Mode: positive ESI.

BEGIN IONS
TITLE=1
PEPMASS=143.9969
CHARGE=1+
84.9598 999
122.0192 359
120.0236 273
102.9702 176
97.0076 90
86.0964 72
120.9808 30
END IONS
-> Unassigned. Eluted at 2.9 min.

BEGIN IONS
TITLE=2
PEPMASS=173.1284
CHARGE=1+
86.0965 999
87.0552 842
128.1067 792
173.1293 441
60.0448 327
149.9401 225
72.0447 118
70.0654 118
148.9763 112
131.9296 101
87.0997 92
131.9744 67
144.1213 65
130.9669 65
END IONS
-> Composition C8H17N2O2+; not identified further. Eluted at 2.8 min.
Annotated peaks: 173.1293 precursor; 128.1067 C7H14NO+ loss of CH3NO; 87.0552 C3H7N2O+ loss of C5H10O; 86.0965 C5H12N+ loss of C3H5NO2; 72.0447 C3H6NO+; 70.0654 C4H8N+; 60.0448 C2H6NO+

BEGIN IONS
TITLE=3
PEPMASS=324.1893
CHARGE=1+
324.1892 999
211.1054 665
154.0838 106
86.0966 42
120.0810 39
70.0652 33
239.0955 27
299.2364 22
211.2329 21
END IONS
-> C14H27N3NaO4+; most likely C14H27N3O4 as [M+Na]+. No structure assigned. Eluted at 2.7 min.
Annotated peaks: 324.1892 precursor; 211.1054 C8H16N2NaO3+; 154.0838 C6H13NNaO2+; 120.0810 C8H10N+; 86.0966 C5H12N+; 70.0652 C4H8N+

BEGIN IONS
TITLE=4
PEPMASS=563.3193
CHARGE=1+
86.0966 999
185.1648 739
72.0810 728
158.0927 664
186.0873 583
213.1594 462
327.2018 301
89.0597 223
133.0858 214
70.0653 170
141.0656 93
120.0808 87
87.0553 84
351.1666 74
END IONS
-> C27H43N6O7+; most likely C27H42N6O7 as [M+H]+. No structure assigned. Eluted at 2.9 min.
Annotated peaks: 351.1666 C16H23N4O5+; 327.2018 C15H27N4O4+; 213.1594 C11H21N2O2+; 186.0873 C7H12N3O3+; 185.1648 C10H21N2O+; 158.0927 C6H12N3O2+; 141.0656 C6H9N2O2+; 120.0808 C8H10N+; 87.0553 C3H7N2O+; 86.0966 C5H12N+; 72.0810 C4H10N+; 70.0653 C4H8N+

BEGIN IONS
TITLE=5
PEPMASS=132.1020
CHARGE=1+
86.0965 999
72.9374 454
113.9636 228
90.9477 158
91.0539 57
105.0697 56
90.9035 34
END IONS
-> C6H14NO2+; most likely C6H13NO2 as [M+H]+. No structure assigned. Eluted at 2.9 min.
Chance of each structure for C6H13NO2 [M+H]+: Leucine, CC(C)CC(N)C(=O)O 49%; Isoleucine, CCC(C)C(N)C(=O)O 6%; none of these 45%
Annotated peaks: 86.0965 C5H12N+ loss of CH2O2

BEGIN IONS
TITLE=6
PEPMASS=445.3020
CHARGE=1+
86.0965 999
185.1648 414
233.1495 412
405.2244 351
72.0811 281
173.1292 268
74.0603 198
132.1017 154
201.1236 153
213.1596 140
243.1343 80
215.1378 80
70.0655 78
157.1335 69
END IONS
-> C21H41N4O6+; most likely C21H40N4O6 as [M+H]+. No structure assigned. Eluted at 3.0 min.
Annotated peaks: 243.1343 C11H19N2O4+; 233.1495 C10H21N2O4+; 213.1596 C11H21N2O2+; 201.1236 C9H17N2O3+; 185.1648 C10H21N2O+; 173.1292 C8H17N2O2+; 157.1335 C8H17N2O+; 132.1017 C6H14NO2+; 86.0965 C5H12N+; 74.0603 C3H8NO+; 72.0811 C4H10N+; 70.0655 C4H8N+

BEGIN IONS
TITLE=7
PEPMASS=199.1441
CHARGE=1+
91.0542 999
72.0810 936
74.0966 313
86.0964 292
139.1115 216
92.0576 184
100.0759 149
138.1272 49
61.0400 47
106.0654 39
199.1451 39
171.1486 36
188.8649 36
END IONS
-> Composition C10H19N2O2+; not identified further. Eluted at 2.8 min.
Annotated peaks: 199.1451 precursor; 139.1115 C9H15O+ loss of CH4N2O; 138.1272 C9H16N+ loss of CH3NO2; 100.0759 C5H10NO+ loss of C5H9NO; 91.0542 C7H7+; 86.0964 C5H12N+; 74.0966 C4H12N+; 72.0810 C4H10N+

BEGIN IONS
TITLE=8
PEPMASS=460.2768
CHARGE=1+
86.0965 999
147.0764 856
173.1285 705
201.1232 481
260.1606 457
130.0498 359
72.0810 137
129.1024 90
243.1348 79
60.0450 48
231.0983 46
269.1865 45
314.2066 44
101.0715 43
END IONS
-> C20H38N5O7+; most likely C20H37N5O7 as [M+H]+. No structure assigned. Eluted at 2.4 min.
Annotated peaks: 314.2066 C15H28N3O4+; 269.1865 C14H25N2O3+; 260.1606 C11H22N3O4+; 243.1348 C11H19N2O4+; 231.0983 C9H15N2O5+; 201.1232 C9H17N2O3+; 173.1285 C8H17N2O2+; 147.0764 C5H11N2O3+; 130.0498 C5H8NO3+; 129.1024 C6H13N2O+; 101.0715 C4H9N2O+; 86.0965 C5H12N+; 72.0810 C4H10N+; 60.0450 C2H6NO+

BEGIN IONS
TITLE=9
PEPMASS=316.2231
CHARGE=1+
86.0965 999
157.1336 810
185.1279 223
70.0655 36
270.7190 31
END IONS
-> C15H30N3O4+; most likely C15H29N3O4 as [M+H]+. No structure assigned. Eluted at 2.6 min.
Chance of each structure for C15H29N3O4 [M+H]+: Ala-Ile-Ile, CCC(C)C(NC(=O)C(NC(=O)C(C)N)C(C)CC)C(=O)O 8%; Ala-Ile-Leu, CCC(C)C(NC(=O)C(C)N)C(=O)NC(CC(C)C)C(=O)O 6%; Ala-Leu-Ile, CCC(C)C(NC(=O)C(CC(C)C)NC(=O)C(C)N)C(=O)O 5%; Ala-Leu-Leu, CC(C)CC(NC(=O)C(CC(C)C)NC(=O)C(C)N)C(=O)O 3%; none of these 78%
Annotated peaks: 185.1279 C9H17N2O2+; 157.1336 C8H17N2O+; 86.0965 C5H12N+

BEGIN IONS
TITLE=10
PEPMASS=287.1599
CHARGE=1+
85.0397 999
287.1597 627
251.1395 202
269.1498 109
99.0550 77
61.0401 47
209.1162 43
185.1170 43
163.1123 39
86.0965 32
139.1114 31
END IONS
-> C13H23N2O5+; most likely C13H22N2O5 as [M+H]+. No structure assigned. Eluted at 2.6 min.
Chance of each structure for C13H22N2O5 [M+H]+: O=C(O)CCCCCCCC(C(=O)O)C1CNC(=O)N1 (in silico) 13%; none of these 87%
Annotated peaks: 287.1597 precursor; 269.1498 C13H21N2O4+ loss of H2O; 251.1395 C13H19N2O3+ loss of 2 H2O; 209.1162 C12H17O3+ loss of CH6N2O2; 185.1170 C10H17O3+; 99.0550 C4H7N2O+; 85.0397 C3H5N2O+

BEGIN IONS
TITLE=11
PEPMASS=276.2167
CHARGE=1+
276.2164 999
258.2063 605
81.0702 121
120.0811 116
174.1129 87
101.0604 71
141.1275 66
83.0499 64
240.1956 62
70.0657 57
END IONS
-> C14H30NO4+; most likely C14H29NO4 as [M+H]+. No structure assigned. Eluted at 2.7 min.
Annotated peaks: 276.2164 precursor; 258.2063 C14H28NO3+ loss of H2O; 240.1956 C14H26NO2+ loss of 2 H2O; 174.1129 C8H16NO3+; 141.1275 C9H17O+; 120.0811 C8H10N+; 101.0604 C5H9O2+; 83.0499 C5H7O+; 81.0702 C6H9+; 70.0657 C4H8N+

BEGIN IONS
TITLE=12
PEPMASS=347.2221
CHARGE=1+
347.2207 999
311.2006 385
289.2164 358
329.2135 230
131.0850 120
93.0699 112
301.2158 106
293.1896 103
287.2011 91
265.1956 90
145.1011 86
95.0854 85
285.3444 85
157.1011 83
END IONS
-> Composition C21H31O4+; not identified further. Eluted at 3.0 min.
Chance of each structure: Tetrahydrocortisone, CC12CCC(O)CC1CCC1C2C(=O)CC2(C)C1CCC2(O)C(=O)CO as [M+H-H2O]+ 30%; 21-hydroxy-5beta-pregnane-3,11,20-trione, CC12CC(=O)C3C(CCC4CC(=O)CCC43C)C1CCC2C(=O)CO as [M+H]+ 14%; CC12CC(=O)C3C(CCC4CC5OC5CC43C)C1CCC2C(=O)CO as [M+H]+ 8%; Tetrahydroaldosterone, CC12CCC(O)CC1CCC1C2C2CC3(C(O)O2)C(C(=O)CO)CCC13 as [M+H-H2O]+ 7%; CC12CC(=O)C(=O)CC1CCC1C2CCC2(C)C(C(=O)CO)CCC12 as [M+H]+ 7%; none of these 34%
Annotated peaks: 347.2207 precursor; 311.2006 C21H27O2+ loss of 2 H2O; 301.2158 C20H29O2+ loss of CH2O2; 293.1896 C21H25O+ loss of 3 H2O; 289.2164 C19H29O2+ loss of C2H2O2; 287.2011 C19H27O2+ loss of C2H4O2; 265.1956 C20H25+ loss of CH6O4; 157.1011 C12H13+; 145.1011 C11H13+; 131.0850 C10H11+; 95.0854 C7H11+; 93.0699 C7H9+

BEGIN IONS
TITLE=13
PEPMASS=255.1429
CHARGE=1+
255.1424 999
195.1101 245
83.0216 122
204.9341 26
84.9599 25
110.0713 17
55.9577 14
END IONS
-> Unknown. Eluted at 2.4 min.

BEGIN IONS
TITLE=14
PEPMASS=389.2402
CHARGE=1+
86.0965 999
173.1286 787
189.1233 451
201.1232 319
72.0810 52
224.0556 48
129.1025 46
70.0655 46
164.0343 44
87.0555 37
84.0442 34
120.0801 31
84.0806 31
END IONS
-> C17H33N4O6+; most likely C17H32N4O6 as [M+H]+. No structure assigned. Class: Polypeptides. Eluted at 2.6 min.
Chance of each structure for C17H32N4O6 [M+H]+: CC(C)CC(NC(=O)C(N)CO)C(=O)NC(CC(C)C)C(=O)NCC(=O)O (in silico) 12%; CCC(C)C(NC(=O)C(N)CO)C(=O)NC(CC(C)C)C(=O)NCC(=O)O (in silico) 3%; none of these 85%
Annotated peaks: 201.1232 C9H17N2O3+; 189.1233 C8H17N2O3+; 173.1286 C8H17N2O2+; 164.0343 C8H6NO3+; 129.1025 C6H13N2O+; 86.0965 C5H12N+; 72.0810 C4H10N+; 70.0655 C4H8N+

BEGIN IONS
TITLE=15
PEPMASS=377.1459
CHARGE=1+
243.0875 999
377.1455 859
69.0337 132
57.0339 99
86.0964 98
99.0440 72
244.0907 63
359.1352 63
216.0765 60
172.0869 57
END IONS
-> [M+H]+, C17H20N4O6, Cc1cc2nc3c(=O)[nH]c(=O)nc-3n(CC(O)C(O)C(O)CO)c2cc1C, Riboflavin [level 2]. Eluted at 2.5 min.
Annotated peaks: 377.1455 precursor; 359.1352 C17H19N4O5+ loss of H2O; 243.0875 C12H11N4O2+; 216.0765 C11H10N3O2+; 172.0869 C10H10N3+; 99.0440 C5H7O2+; 69.0337 C4H5O+; 57.0339 C3H5O+

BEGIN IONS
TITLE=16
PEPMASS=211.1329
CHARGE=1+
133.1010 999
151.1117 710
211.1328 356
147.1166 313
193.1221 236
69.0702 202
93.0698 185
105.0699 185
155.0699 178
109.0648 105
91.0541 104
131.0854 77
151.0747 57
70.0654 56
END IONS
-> [M+H]+ of Jasmonic acid (C12H18O3); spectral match. CCC=CCC1C(=O)CCC1CC(=O)O. Eluted at 2.7 min.
Annotated peaks: 211.1328 precursor; 193.1221 C12H17O2+ loss of H2O; 155.0699 C8H11O3+ loss of C4H8; 151.1117 C10H15O+ loss of C2H4O2; 147.1166 C11H15+ loss of CH2O2 + H2O; 133.1010 C10H13+ loss of C2H6O3; 109.0648 C7H9O+; 105.0699 C8H9+; 93.0698 C7H9+; 91.0541 C7H7+; 69.0702 C5H9+

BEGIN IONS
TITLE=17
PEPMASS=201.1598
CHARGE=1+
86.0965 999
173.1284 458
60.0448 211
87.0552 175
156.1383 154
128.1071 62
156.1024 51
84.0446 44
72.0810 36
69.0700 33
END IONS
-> Composition C10H21N2O2+; not identified further. Eluted at 2.8 min.
Annotated peaks: 173.1284 C8H17N2O2+ loss of C2H4; 156.1383 C9H18NO+ loss of CH3NO; 156.1024 C8H14NO2+ loss of C2H7N; 128.1071 C7H14NO+ loss of C3H7NO; 87.0552 C3H7N2O+; 86.0965 C5H12N+; 84.0446 C4H6NO+; 60.0448 C2H6NO+

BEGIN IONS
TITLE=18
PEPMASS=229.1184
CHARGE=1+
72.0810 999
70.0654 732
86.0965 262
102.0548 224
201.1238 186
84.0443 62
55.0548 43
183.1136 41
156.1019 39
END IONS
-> Tentative composition C10H17N2O4+. Eluted at 2.4 min.
Annotated peaks: 201.1238 C9H17N2O3+ loss of CO; 183.1136 C9H15N2O2+ loss of CH2O2; 102.0548 C4H8NO2+; 86.0965 C5H12N+; 84.0443 C4H6NO+; 72.0810 C4H10N+; 70.0654 C4H8N+; 55.0548 C4H7+

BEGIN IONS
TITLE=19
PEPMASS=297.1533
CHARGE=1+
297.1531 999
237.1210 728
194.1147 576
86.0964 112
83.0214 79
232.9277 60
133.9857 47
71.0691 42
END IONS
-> No confident match or formula. Eluted at 2.6 min.

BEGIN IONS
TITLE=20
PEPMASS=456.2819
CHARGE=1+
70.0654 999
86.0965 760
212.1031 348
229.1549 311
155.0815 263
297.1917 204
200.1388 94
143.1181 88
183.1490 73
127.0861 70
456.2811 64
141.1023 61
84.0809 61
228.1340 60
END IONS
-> C21H38N5O6+; most likely C21H37N5O6 as [M+H]+. No structure assigned. Eluted at 2.9 min.
Annotated peaks: 456.2811 precursor; 297.1917 C14H25N4O3+; 229.1549 C11H21N2O3+; 228.1340 C10H18N3O3+; 212.1031 C9H14N3O3+; 200.1388 C9H18N3O2+; 183.1490 C10H19N2O+; 155.0815 C7H11N2O2+; 143.1181 C7H15N2O+; 141.1023 C7H13N2O+; 127.0861 C6H11N2O+; 86.0965 C5H12N+; 84.0809 C5H10N+; 70.0654 C4H8N+

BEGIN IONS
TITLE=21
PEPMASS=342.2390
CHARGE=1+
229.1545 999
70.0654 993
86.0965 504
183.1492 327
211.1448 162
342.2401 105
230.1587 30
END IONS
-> Level 2: diprotin A | C17H31N3O4 | [M+H]+ | C(=O)(C(N)C(C)CC)N1CCCC1C(=O)NC(C(=O)O)C(C)CC No standard was run, so an isomer is possible. Eluted at 2.7 min.
Annotated peaks: 342.2401 precursor; 229.1545 C11H21N2O3+; 211.1448 C11H19N2O2+; 183.1492 C10H19N2O+; 86.0965 C5H12N+; 70.0654 C4H8N+

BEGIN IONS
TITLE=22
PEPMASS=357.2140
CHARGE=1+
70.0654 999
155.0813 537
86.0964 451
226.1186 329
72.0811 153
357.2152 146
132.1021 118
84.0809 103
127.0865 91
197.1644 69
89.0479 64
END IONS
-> C16H29N4O5+; most likely C16H28N4O5 as [M+H]+. No structure assigned. Eluted at 3.0 min.
Chance of each structure for C16H28N4O5 [M+H]+: CC(C)CC(NC(=O)C(C)NC(=O)CNC(=O)C1CCCN1)C(=O)O (in silico) 12%; CCC(C)C(NC(=O)C(C)NC(=O)CNC(=O)C1CCCN1)C(=O)O (in silico) 6%; none of these 82%
Annotated peaks: 357.2152 precursor; 226.1186 C10H16N3O3+; 197.1644 C11H21N2O+; 155.0813 C7H11N2O2+; 132.1021 C6H14NO2+; 127.0865 C6H11N2O+; 86.0964 C5H12N+; 84.0809 C5H10N+; 72.0811 C4H10N+; 70.0654 C4H8N+

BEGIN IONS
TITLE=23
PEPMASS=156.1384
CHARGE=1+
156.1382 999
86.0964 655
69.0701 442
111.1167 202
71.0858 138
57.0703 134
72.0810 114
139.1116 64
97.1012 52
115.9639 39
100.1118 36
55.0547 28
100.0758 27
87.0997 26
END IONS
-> Composition C9H18NO+; not identified further. Co-elutes with scan 17, which gives this ion as a fragment: possibly formed in the source. Eluted at 2.8 min.
Annotated peaks: 156.1382 precursor; 139.1116 C9H15O+ loss of NH3; 111.1167 C8H15+ loss of CH3NO; 100.1118 C6H14N+ loss of C3H4O; 100.0758 C5H10NO+ loss of C4H8; 97.1012 C7H13+ loss of C2H5NO; 86.0964 C5H12N+ loss of C4H6O; 72.0810 C4H10N+ loss of C5H8O; 71.0858 C5H11+ loss of C4H7NO; 69.0701 C5H9+ loss of C4H9NO; 57.0703 C4H9+ loss of C5H9NO; 55.0547 C4H7+

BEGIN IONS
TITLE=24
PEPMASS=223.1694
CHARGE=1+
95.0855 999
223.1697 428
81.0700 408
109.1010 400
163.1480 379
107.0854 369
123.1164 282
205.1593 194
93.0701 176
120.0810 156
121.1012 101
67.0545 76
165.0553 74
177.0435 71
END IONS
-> Formula only (level 4): ion C14H23O2+; adduct uncertain. Eluted at 2.6 min.
Annotated peaks: 223.1697 precursor; 205.1593 C14H21O+ loss of H2O; 163.1480 C12H19+ loss of C2H4O2; 123.1164 C9H15+; 121.1012 C9H13+; 109.1010 C8H13+; 107.0854 C8H11+; 95.0855 C7H11+; 93.0701 C7H9+; 81.0700 C6H9+; 67.0545 C5H7+

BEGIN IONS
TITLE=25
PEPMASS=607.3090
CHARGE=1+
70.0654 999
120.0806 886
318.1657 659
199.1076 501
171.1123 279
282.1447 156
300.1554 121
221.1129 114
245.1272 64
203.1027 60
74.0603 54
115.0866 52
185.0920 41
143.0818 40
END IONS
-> C28H43N6O9+; most likely C28H42N6O9 as [M+H]+. No structure assigned. Eluted at 2.5 min.
Chance of each structure for C28H42N6O9 [M+H]+: CC(N)C(=O)NC(C)C(=O)NC(Cc1ccccc1)C(=O)N1CCCC1C(=O)NC(C(=O)NC(C(=O)O)C(C)O)C(C)O (in silico) 18%; none of these 82%
Annotated peaks: 318.1657 C13H24N3O6+; 300.1554 C13H22N3O5+; 282.1447 C13H20N3O4+; 221.1129 C8H17N2O5+; 203.1027 C8H15N2O4+; 199.1076 C9H15N2O3+; 185.0920 C8H13N2O3+; 171.1123 C8H15N2O2+; 120.0806 C8H10N+; 115.0866 C5H11N2O+; 74.0603 C3H8NO+; 70.0654 C4H8N+

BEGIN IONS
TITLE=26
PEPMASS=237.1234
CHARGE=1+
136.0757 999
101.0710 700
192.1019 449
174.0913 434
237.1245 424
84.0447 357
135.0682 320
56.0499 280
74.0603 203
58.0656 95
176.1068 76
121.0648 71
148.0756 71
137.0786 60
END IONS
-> Precursor ion composition C12H17N2O3+; no structure assigned. Eluted at 2.7 min.
Annotated peaks: 237.1245 precursor; 192.1019 C11H14NO2+ loss of CH3NO; 176.1068 C11H14NO+ loss of CH3NO2; 174.0913 C11H12NO+ loss of CH5NO2; 148.0756 C9H10NO+ loss of C3H7NO2; 136.0757 C8H10NO+; 135.0682 C8H9NO+•; 121.0648 C8H9O+; 101.0710 C4H9N2O+; 84.0447 C4H6NO+; 74.0603 C3H8NO+; 58.0656 C3H8N+; 56.0499 C3H6N+

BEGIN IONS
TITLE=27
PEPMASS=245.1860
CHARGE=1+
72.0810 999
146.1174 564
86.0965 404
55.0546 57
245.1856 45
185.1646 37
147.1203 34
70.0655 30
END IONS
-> C12H25N2O3+; most likely C12H24N2O3 as [M+H]+. No structure assigned. Class: Carboxylic acids and derivatives. Eluted at 2.7 min.
Annotated peaks: 245.1856 precursor; 146.1174 C7H16NO2+ loss of C5H9NO; 86.0965 C5H12N+; 72.0810 C4H10N+; 55.0546 C4H7+

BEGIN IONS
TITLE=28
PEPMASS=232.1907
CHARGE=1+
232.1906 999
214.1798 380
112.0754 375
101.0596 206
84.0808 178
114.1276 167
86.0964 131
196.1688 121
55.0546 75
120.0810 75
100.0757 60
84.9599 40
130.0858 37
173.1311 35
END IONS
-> C12H26NO3+; most likely C12H25NO3 as [M+H]+. No structure assigned. Eluted at 2.7 min.
Annotated peaks: 232.1906 precursor; 214.1798 C12H24NO2+ loss of H2O; 196.1688 C12H22NO+ loss of 2 H2O; 130.0858 C6H12NO2+; 120.0810 C8H10N+; 114.1276 C7H16N+; 112.0754 C6H10NO+; 101.0596 C5H9O2+; 100.0757 C5H10NO+; 86.0964 C5H12N+; 84.0808 C5H10N+; 55.0546 C4H7+

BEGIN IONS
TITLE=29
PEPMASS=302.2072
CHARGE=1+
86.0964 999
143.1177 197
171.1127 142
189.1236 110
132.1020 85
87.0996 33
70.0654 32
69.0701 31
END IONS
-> C14H28N3O4+; most likely C14H27N3O4 as [M+H]+. No structure assigned. Eluted at 2.7 min.
Annotated peaks: 189.1236 C8H17N2O3+; 171.1127 C8H15N2O2+; 143.1177 C7H15N2O+; 132.1020 C6H14NO2+; 86.0964 C5H12N+

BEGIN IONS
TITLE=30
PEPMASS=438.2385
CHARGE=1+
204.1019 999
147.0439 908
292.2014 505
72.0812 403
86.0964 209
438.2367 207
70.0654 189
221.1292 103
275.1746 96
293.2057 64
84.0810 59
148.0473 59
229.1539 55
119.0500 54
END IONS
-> Formula C25H31N3O4, ion [M+H]+. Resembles Dicoumaroyl Spermidine (O=C(C=Cc1ccc(O)cc1)NCCCCNCCCNC(=O)C=Cc1ccc(O)cc1) but not peak for peak; possibly an isomer. Eluted at 3.0 min.
Annotated peaks: 438.2367 precursor; 292.2014 C16H26N3O2+; 275.1746 C16H23N2O2+; 221.1292 C12H17N2O2+; 204.1019 C12H14NO2+; 147.0439 C9H7O2+; 119.0500 C8H7O+; 72.0812 C4H10N+

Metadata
Species: Rattus norvegicus
Acquired on: Q Exactive
Method: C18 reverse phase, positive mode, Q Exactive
Material: cecum
Extract: 50% MeOH
Setting: site NY
Project: CMI - SEED - Cecum Metabolomics
Accession: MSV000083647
